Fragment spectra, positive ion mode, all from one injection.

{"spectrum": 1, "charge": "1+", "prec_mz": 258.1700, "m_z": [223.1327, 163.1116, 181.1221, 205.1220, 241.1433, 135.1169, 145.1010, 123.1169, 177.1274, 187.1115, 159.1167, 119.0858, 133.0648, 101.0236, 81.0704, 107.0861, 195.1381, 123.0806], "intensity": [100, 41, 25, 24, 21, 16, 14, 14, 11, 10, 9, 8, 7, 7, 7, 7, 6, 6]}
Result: Ion C13H24NO4+, likely [M+NH4]+ of C13H20O4; structure open. Observed at 257 s.
Assigned peaks: m/z 241.1433 C13H21O4+ (NH3 lost); m/z 223.1327 C13H19O3+ (H2O + NH3 lost); m/z 205.1220 C13H17O2+ (2 H2O + NH3 lost); m/z 195.1381 C12H19O2+ (CH5NO2 lost); m/z 187.1115 C13H15O+ (H9NO3 lost); m/z 181.1221 C11H17O2+ (C2H7NO2 lost); m/z 177.1274 C12H17O+ (CH7NO3 lost); m/z 163.1116 C11H15O+ (C2H9NO3 lost); m/z 159.1167 C12H15+ (CH9NO4 lost); m/z 145.1010 C11H13+; m/z 135.1169 C10H15+; m/z 133.0648 C9H9O+; m/z 123.1169 C9H15+; m/z 123.0806 C8H11O+; m/z 119.0858 C9H11+; m/z 107.0861 C8H11+; m/z 101.0236 C4H5O3+; m/z 81.0704 C6H9+

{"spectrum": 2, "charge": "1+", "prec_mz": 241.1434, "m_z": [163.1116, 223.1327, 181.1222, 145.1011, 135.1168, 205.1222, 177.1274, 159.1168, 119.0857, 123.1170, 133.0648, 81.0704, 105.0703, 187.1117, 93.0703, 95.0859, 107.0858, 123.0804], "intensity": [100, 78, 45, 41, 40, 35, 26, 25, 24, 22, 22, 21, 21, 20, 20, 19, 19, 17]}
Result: Level 3: related to the [M+H]+ ion of 12-hydroxyjasmonic acid, O=C(O)CC1CCC(=O)C1CC=CCCO, with +CH2 (+14.0157 Da). Formula C13H20O4, [M+H]+. The link is tentative. Co-elutes with scan 1, which gives this ion as a fragment: possibly formed in the source. Observed at 258 s.
Assigned peaks: m/z 223.1327 C13H19O3+ (H2O lost); m/z 205.1222 C13H17O2+ (2 H2O lost); m/z 187.1117 C13H15O+ (3 H2O lost); m/z 181.1222 C11H17O2+ (C2H4O2 lost); m/z 177.1274 C12H17O+ (CH2O2 + H2O lost); m/z 163.1116 C11H15O+ (C2H6O3 lost); m/z 159.1168 C12H15+ (CH6O4 lost); m/z 145.1011 C11H13+ (C2H8O4 lost); m/z 135.1168 C10H15+; m/z 123.0804 C8H11O+; m/z 119.0857 C9H11+; m/z 107.0858 C8H11+; m/z 105.0703 C8H9+; m/z 95.0859 C7H11+; m/z 93.0703 C7H9+; m/z 81.0704 C6H9+

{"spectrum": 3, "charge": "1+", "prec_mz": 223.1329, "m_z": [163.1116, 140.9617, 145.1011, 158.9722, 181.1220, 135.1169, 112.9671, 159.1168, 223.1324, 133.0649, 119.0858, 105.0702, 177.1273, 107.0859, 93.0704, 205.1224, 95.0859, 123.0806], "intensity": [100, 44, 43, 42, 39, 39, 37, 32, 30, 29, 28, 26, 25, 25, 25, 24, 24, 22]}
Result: Composition C13H19O3+; not identified further. Observed at 263 s.
Assigned peaks: m/z 223.1324 C13H19O3+ precursor; m/z 205.1224 C13H17O2+ (H2O lost); m/z 181.1220 C11H17O2+ (C2H2O lost); m/z 177.1273 C12H17O+ (CH2O2 lost); m/z 163.1116 C11H15O+ (C2H4O2 lost); m/z 159.1168 C12H15+ (CH2O2 + H2O lost); m/z 145.1011 C11H13+ (C2H6O3 lost); m/z 135.1169 C10H15+ (C3H4O3 lost); m/z 133.0649 C9H9O+ (C4H10O2 lost); m/z 123.0806 C8H11O+; m/z 119.0858 C9H11+; m/z 107.0859 C8H11+; m/z 105.0702 C8H9+; m/z 95.0859 C7H11+; m/z 93.0704 C7H9+

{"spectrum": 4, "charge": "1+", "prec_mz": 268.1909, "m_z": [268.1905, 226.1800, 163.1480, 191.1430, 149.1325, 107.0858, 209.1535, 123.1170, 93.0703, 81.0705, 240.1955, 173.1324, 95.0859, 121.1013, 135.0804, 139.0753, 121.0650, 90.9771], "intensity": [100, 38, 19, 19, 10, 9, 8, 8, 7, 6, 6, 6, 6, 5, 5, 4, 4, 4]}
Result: Composition C15H26NO3+; not identified further. Observed at 309 s.
Assigned peaks: m/z 268.1905 C15H26NO3+ precursor; m/z 240.1955 C14H26NO2+ (CO lost); m/z 226.1800 C13H24NO2+ (C2H2O lost); m/z 209.1535 C13H21O2+ (C2H5NO lost); m/z 191.1430 C13H19O+ (C2H7NO2 lost); m/z 173.1324 C13H17+ (C2H9NO3 lost); m/z 163.1480 C12H19+; m/z 149.1325 C11H17+; m/z 139.0753 C8H11O2+; m/z 135.0804 C9H11O+; m/z 123.1170 C9H15+; m/z 121.1013 C9H13+; m/z 121.0650 C8H9O+; m/z 107.0858 C8H11+; m/z 95.0859 C7H11+; m/z 93.0703 C7H9+; m/z 81.0705 C6H9+

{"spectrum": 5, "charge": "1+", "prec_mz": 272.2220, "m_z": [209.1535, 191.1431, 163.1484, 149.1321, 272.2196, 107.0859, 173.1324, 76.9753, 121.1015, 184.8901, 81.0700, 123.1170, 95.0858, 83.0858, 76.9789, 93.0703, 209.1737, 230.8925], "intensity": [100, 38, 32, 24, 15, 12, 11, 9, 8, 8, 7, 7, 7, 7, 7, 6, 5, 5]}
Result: Ion C15H30NO3+, likely [M+NH4]+ of C15H26O3; structure open. Observed at 314 s.
Assigned peaks: m/z 272.2196 C15H30NO3+ precursor; m/z 209.1535 C13H21O2+ (C2H9NO lost); m/z 191.1431 C13H19O+ (C2H11NO2 lost); m/z 173.1324 C13H17+ (C2H13NO3 lost); m/z 163.1484 C12H19+; m/z 149.1321 C11H17+; m/z 123.1170 C9H15+; m/z 121.1015 C9H13+; m/z 107.0859 C8H11+; m/z 95.0858 C7H11+; m/z 93.0703 C7H9+; m/z 83.0858 C6H11+; m/z 81.0700 C6H9+

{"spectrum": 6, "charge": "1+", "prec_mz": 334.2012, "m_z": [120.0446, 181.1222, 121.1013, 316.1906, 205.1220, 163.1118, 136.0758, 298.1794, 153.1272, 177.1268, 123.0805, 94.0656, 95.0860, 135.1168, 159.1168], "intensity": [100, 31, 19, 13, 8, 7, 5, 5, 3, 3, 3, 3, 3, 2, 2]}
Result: Ion C19H28NO4+, likely [M+H]+ of C19H27NO4; structure open. Observed at 315 s.
Assigned peaks: m/z 316.1906 C19H26NO3+ (H2O lost); m/z 298.1794 C19H24NO2+ (2 H2O lost); m/z 205.1220 C13H17O2+; m/z 181.1222 C11H17O2+; m/z 163.1118 C11H15O+; m/z 136.0758 C8H10NO+; m/z 121.1013 C9H13+; m/z 120.0446 C7H6NO+

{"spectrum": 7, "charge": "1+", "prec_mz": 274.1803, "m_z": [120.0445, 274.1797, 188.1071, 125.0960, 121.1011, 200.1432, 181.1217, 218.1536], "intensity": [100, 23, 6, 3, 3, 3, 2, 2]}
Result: Composition C17H24NO2+; not identified further. Observed at 324 s.
Assigned peaks: m/z 274.1797 C17H24NO2+ precursor; m/z 188.1071 C12H14NO+ (C5H10O lost); m/z 120.0445 C7H6NO+

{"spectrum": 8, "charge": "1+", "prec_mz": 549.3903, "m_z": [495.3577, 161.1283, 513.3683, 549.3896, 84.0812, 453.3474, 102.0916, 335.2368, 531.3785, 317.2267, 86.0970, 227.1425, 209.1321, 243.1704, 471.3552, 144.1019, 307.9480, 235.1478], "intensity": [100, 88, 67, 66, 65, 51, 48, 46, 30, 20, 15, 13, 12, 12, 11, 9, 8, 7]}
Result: Ion C31H53N2O6+, likely [M+H]+ of C31H52N2O6; structure open. Observed at 339 s.
Structure candidates for C31H52N2O6 [M+H]+, most likely first: 0.21 CC(=O)N(O)CCCCCNC(=O)CCC(C)C1CCC2C3C(=O)CC4CC(O)CCC4(C)C3CC(O)C12C (in silico); 0.79 other
Assigned peaks: m/z 549.3896 C31H53N2O6+ precursor; m/z 531.3785 C31H51N2O5+ (H2O lost); m/z 513.3683 C31H49N2O4+ (2 H2O lost); m/z 495.3577 C31H47N2O3+ (3 H2O lost); m/z 453.3474 C29H45N2O2+ (C2H8O4 lost); m/z 243.1704 C12H23N2O3+; m/z 235.1478 C18H19+; m/z 227.1425 C16H19O+; m/z 209.1321 C16H17+; m/z 161.1283 C7H17N2O2+; m/z 144.1019 C7H14NO2+; m/z 102.0916 C5H12NO+; m/z 86.0970 C5H12N+; m/z 84.0812 C5H10N+

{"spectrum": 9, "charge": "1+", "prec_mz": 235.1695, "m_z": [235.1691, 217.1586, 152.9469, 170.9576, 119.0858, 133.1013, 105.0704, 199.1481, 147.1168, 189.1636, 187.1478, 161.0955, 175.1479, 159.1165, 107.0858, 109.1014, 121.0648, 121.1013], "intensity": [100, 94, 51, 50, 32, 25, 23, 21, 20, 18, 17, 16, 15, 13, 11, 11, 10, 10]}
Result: Composition C15H23O2+; not identified further. Observed at 349 s.
Structure candidates for C15H22O2 [M+H]+, most likely first: 0.19 Polygodial, CC1(C)CCCC2(C)C(C=O)C(C=O)=CCC12; 0.07 Valerenic acid, CC(=CC1CCC(C)C2CCC(C)=C12)C(=O)O; 0.74 other
Assigned peaks: m/z 235.1691 C15H23O2+ precursor; m/z 217.1586 C15H21O+ (H2O lost); m/z 199.1481 C15H19+ (2 H2O lost); m/z 189.1636 C14H21+ (CH2O2 lost); m/z 187.1478 C14H19+ (CH4O2 lost); m/z 175.1479 C13H19+ (C2H4O2 lost); m/z 161.0955 C11H13O+ (C4H10O lost); m/z 159.1165 C12H15+ (C3H8O2 lost); m/z 147.1168 C11H15+ (C4H8O2 lost); m/z 133.1013 C10H13+; m/z 121.1013 C9H13+; m/z 121.0648 C8H9O+; m/z 119.0858 C9H11+; m/z 109.1014 C8H13+; m/z 107.0858 C8H11+; m/z 105.0704 C8H9+

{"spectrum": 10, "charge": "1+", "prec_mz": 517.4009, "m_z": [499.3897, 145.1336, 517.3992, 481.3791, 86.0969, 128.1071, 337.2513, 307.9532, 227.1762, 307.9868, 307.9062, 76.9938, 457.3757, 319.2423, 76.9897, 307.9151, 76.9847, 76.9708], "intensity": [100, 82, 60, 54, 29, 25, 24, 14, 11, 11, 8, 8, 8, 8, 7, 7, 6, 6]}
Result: Composition C31H53N2O4+; not identified further. Observed at 370 s.
Structure candidates, most likely first: 0.06 CC(=O)NCCCCCNC(=O)CCC(C)C1CCC2C3CCC4CC(=O)CCC4(C)C3CC(O)C12C as [M+H]+ (in silico); 0.04 N-acetyl-cadaverine-CA, CC(=O)NCCCCCNC(=O)CCC(C)C1CCC2C3C(O)CC4CC(O)CCC4(C)C3CC(O)C12C as [M+H-H2O]+ (in silico); 0.03 CC(=O)NCCCCCNC(=O)CCC(C)C1CCC2C3C(O)CC4CC(=O)CCC4(C)C3CCC12C as [M+H]+ (in silico); 0.87 other
Assigned peaks: m/z 517.3992 C31H53N2O4+ precursor; m/z 499.3897 C31H51N2O3+ (H2O lost); m/z 481.3791 C31H49N2O2+ (2 H2O lost); m/z 227.1762 C12H23N2O2+; m/z 145.1336 C7H17N2O+; m/z 128.1071 C7H14NO+; m/z 86.0969 C5H12N+

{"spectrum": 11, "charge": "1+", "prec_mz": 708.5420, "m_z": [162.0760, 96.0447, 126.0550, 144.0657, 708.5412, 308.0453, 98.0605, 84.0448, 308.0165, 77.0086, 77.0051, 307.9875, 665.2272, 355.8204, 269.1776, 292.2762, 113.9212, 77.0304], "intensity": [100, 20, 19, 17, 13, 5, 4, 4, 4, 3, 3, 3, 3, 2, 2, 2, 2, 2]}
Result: Composition C41H74NO8+; not identified further. Observed at 389 s.
Assigned peaks: m/z 708.5412 C41H74NO8+ precursor; m/z 162.0760 C6H12NO4+; m/z 144.0657 C6H10NO3+; m/z 126.0550 C6H8NO2+; m/z 98.0605 C5H8NO+; m/z 96.0447 C5H6NO+; m/z 84.0448 C4H6NO+

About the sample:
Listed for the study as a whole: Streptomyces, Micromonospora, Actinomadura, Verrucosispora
Acquired on: Q Exactive
Study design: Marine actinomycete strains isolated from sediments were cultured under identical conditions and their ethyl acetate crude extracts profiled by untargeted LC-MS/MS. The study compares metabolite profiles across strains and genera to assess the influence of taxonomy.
Strain: PTE-044
Method: Q Exactive, C18, positive mode
Medium: medium A1
Extract: ethyl acetate
Time: 7 days
Material: bacterial culture crude extract
Project: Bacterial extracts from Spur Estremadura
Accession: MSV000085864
